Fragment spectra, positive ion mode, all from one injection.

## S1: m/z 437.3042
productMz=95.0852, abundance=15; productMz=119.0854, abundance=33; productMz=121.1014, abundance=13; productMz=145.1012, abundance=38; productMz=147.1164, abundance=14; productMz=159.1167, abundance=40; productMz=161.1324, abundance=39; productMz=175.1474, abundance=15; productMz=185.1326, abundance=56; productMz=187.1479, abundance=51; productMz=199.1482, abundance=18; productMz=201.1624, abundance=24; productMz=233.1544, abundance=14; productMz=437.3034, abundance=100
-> Composition C29H41O3+; not identified further. Retention time: 389 s.
Fragment ions: m/z 437.3034 precursor | m/z 199.1482 C15H19+ | m/z 187.1479 C14H19+ | m/z 185.1326 C14H17+ | m/z 175.1474 C13H19+ | m/z 161.1324 C12H17+ | m/z 159.1167 C12H15+ | m/z 147.1164 C11H15+ | m/z 145.1012 C11H13+ | m/z 121.1014 C9H13+ | m/z 119.0854 C9H11+ | m/z 95.0852 C7H11+

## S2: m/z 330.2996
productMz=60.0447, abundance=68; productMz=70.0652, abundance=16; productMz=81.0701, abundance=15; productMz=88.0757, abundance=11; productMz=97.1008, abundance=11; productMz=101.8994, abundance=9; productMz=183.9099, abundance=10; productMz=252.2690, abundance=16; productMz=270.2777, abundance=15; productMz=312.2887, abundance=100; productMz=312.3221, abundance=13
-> C19H40NO3+; most likely C19H39NO3 as [M+H]+. No structure assigned. Retention time: 393 s.
Fragment ions: m/z 312.2887 C19H38NO2+ (loss of H2O) | m/z 270.2777 C17H36NO+ (loss of C2H4O2) | m/z 252.2690 C17H34N+ (loss of C2H6O3) | m/z 97.1008 C7H13+ | m/z 88.0757 C4H10NO+ | m/z 81.0701 C6H9+ | m/z 70.0652 C4H8N+ | m/z 60.0447 C2H6NO+

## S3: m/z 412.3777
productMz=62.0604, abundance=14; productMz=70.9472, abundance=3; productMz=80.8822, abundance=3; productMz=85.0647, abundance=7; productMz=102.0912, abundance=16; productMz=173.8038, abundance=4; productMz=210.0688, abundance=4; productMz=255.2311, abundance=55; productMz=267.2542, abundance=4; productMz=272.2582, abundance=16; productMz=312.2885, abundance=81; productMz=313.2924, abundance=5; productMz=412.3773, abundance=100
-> C25H50NO3+; most likely C25H49NO3 as [M+H]+. No structure assigned. Likely class: Fatty Acyls. Retention time: 394 s.
Chance of each structure for C25H49NO3 [M+H]+: CCCCCCCCCCCCCC(=O)OCCN1C(C)(C)CC(O)CC1(C)C (in silico): 18% | not listed: 82%
Fragment ions: m/z 412.3773 precursor | m/z 312.2885 C19H38NO2+ | m/z 272.2582 C16H34NO2+ | m/z 255.2311 C16H31O2+ | m/z 102.0912 C5H12NO+ | m/z 85.0647 C5H9O+ | m/z 62.0604 C2H8NO+

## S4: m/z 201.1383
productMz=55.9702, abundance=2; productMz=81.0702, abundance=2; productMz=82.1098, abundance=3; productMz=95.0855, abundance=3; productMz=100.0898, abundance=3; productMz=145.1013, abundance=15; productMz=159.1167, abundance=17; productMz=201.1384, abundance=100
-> Composition C13H17N2+; not identified further. Retention time: 403 s.
Fragment ions: m/z 201.1384 precursor | m/z 159.1167 C12H15+ (loss of CH2N2) | m/z 145.1013 C11H13+ (loss of C2H4N2) | m/z 95.0855 C7H11+ | m/z 81.0702 C6H9+

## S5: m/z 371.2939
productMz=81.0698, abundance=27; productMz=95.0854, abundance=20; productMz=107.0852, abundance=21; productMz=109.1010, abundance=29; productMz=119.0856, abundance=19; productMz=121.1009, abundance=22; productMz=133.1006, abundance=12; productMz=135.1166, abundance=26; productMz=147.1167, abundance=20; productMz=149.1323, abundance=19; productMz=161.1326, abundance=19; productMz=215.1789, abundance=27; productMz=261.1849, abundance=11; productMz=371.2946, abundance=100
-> Composition C25H39O2+; not identified further. Likely class: Steroids and steroid derivatives. Retention time: 404 s.
Fragment ions: m/z 371.2946 precursor | m/z 261.1849 C17H25O2+ | m/z 215.1789 C16H23+ | m/z 161.1326 C12H17+ | m/z 149.1323 C11H17+ | m/z 147.1167 C11H15+ | m/z 135.1166 C10H15+ | m/z 133.1006 C10H13+ | m/z 121.1009 C9H13+ | m/z 119.0856 C9H11+ | m/z 109.1010 C8H13+ | m/z 107.0852 C8H11+ | m/z 95.0854 C7H11+ | m/z 81.0698 C6H9+

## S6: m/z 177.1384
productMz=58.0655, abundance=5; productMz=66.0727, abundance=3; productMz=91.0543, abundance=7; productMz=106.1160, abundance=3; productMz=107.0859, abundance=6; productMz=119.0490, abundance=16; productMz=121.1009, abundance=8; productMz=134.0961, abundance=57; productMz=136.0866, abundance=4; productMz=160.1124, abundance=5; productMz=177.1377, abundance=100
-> Composition C11H17N2+; not identified further. Retention time: 408 s.
Chance of each structure for C11H16N2 [M+H]+: 1-methyl-3-phenylpiperazine, CN1CCNC(c2ccccc2)C1: 15% | 1-(3-Methylphenyl)piperazine, Cc1cccc(N2CCNCC2)c1: 10% | 1-(4-methylphenyl)piperazine, Cc1ccc(N2CCNCC2)cc1: 3% | not listed: 72%
Fragment ions: m/z 177.1377 precursor | m/z 160.1124 C11H14N+ (loss of NH3) | m/z 134.0961 C9H12N+ (loss of C2H5N) | m/z 121.1009 C9H13+ (loss of C2H4N2) | m/z 107.0859 C8H11+ (loss of C3H6N2) | m/z 91.0543 C7H7+ (loss of C4H10N2) | m/z 58.0655 C3H8N+

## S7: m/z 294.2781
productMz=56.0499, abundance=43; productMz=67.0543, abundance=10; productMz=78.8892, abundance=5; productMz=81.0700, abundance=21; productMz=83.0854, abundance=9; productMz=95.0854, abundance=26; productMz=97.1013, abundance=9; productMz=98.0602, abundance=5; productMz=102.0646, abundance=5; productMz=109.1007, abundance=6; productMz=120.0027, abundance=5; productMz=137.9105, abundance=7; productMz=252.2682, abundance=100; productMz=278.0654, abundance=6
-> Tentative composition C19H36NO+. Retention time: 409 s.
Chance of each structure for C19H37NO2 [M+H-H2O]+: CCCCCCCCCCCCC=CC(O)C(C)NC(C)=O (in silico): 10% | CCCCCCCCCCCCCC=CC(O)CNC(C)=O (in silico): 4% | not listed: 86%
Fragment ions: m/z 252.2682 C17H34N+ (loss of C2H2O) | m/z 109.1007 C8H13+ | m/z 98.0602 C5H8NO+ | m/z 97.1013 C7H13+ | m/z 95.0854 C7H11+ | m/z 83.0854 C6H11+ | m/z 81.0700 C6H9+ | m/z 67.0543 C5H7+ | m/z 56.0499 C3H6N+

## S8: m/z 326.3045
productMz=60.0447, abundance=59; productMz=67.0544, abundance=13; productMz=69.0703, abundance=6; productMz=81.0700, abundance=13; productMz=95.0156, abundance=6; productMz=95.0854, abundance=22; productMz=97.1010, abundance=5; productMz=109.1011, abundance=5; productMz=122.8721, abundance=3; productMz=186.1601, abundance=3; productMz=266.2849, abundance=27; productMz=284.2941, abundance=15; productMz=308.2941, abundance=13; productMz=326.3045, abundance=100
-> Composition C20H40NO2+; not identified further. Retention time: 417 s.
Fragment ions: m/z 326.3045 precursor | m/z 308.2941 C20H38NO+ (loss of H2O) | m/z 284.2941 C18H38NO+ (loss of C2H2O) | m/z 266.2849 C18H36N+ (loss of C2H4O2) | m/z 109.1011 C8H13+ | m/z 97.1010 C7H13+ | m/z 95.0854 C7H11+ | m/z 81.0700 C6H9+ | m/z 69.0703 C5H9+ | m/z 67.0544 C5H7+ | m/z 60.0447 C2H6NO+

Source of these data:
Organism or sample type: Rattus norvegicus
MS platform: Q Exactive
Extract: 50% MeOH
Method: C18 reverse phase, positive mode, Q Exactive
Setting: site MI
Material: cecum
Dataset: CMI - SEED - Cecum Metabolomics
MassIVE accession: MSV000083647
